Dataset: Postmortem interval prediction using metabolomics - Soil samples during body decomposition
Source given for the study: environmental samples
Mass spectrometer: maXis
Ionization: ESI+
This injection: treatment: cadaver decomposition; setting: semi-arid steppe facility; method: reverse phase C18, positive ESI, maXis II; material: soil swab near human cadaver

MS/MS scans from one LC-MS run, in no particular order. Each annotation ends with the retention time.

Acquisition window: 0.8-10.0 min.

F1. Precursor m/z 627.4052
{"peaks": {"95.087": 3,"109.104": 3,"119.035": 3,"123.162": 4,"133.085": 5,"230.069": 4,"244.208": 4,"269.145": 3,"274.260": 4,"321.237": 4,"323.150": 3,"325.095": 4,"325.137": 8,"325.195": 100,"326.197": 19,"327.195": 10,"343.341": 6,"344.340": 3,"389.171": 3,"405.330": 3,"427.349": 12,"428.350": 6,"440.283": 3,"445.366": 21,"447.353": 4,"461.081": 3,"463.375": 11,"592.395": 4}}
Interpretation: Likely formula C16H30O5 ([2M+Na]+, ion C32H60NaO10+). Another ion of the same compound would help confirm this. Confidence 0.91. It comes off at 404 s.
Peak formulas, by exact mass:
- 133.085: C6H13O3+

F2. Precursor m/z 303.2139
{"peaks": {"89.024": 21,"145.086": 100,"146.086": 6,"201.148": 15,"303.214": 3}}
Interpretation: Likely formula C16H30O5 ([M+H]+, ion C16H31O5+). Class: Fatty Acyls. Confidence 0.99. It comes off at 402 s.
Peak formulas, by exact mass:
- 89.024: C3H5O3+
- 145.086: C7H13O3+
- 201.148: C11H21O3+
- 303.214: C16H31O5+ precursor
Candidates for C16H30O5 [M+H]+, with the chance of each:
- 50% dibutyl 2-butoxybutanedioate, CCCCOC(=O)CC(OCCCC)C(=O)OCCCC
- 15% bis(2-methylpropyl) 2-(2-methylpropoxy)butanedioate, CC(C)COC(=O)CC(OCC(C)C)C(=O)OCC(C)C
- 35% not listed

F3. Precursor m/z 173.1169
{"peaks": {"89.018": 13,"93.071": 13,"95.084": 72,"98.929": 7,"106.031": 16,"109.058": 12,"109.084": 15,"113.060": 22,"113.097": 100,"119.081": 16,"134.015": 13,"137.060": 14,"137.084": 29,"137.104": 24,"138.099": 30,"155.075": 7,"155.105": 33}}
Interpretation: The ion is C9H17O3+. Confidence 0.91. It comes off at 214 s.
Peak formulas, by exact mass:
- 93.071: C7H9+ (C2H8O3 lost)
- 95.084: C7H11+ (C2H6O3 lost)
- 113.060: C6H9O2+ (C3H8O lost)
- 113.097: C7H13O+ (C2H4O2 lost)
- 155.105: C9H15O2+ (H2O lost)
Candidates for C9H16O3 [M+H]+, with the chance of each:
- 17% 3-oxo-nonanoic acid, CCCCCCC(=O)CC(=O)O
- 6% 7-methyl-3-oxooctanoic acid, CC(C)CCCC(=O)CC(=O)O
- 4% 2-[(2S,4R,6S)-4,6-dimethyloxan-2-yl]acetic acid, CC1CC(C)OC(CC(=O)O)C1
- 73% not listed

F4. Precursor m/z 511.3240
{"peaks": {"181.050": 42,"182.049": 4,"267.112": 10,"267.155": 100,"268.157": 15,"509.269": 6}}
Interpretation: The ion is C26H48NaO8+. Confidence 0.98. It comes off at 178 s.
Peak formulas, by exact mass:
- 181.050: C9H9O4+
- 267.155: C13H24NaO4+

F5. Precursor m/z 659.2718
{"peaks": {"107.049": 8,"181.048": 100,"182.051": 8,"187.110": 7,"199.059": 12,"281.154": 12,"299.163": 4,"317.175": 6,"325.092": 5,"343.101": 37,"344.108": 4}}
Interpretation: The ion is C34H43O13+. Confidence 0.91. It comes off at 218 s.
Peak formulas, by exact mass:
- 107.049: C7H7O+
- 181.048: C9H9O4+
- 187.110: C13H15O+
- 199.059: C9H11O5+
- 281.154: C19H21O2+
- 299.163: C19H23O3+
- 317.175: C19H25O4+
- 325.092: C15H17O8+
- 343.101: C15H19O9+
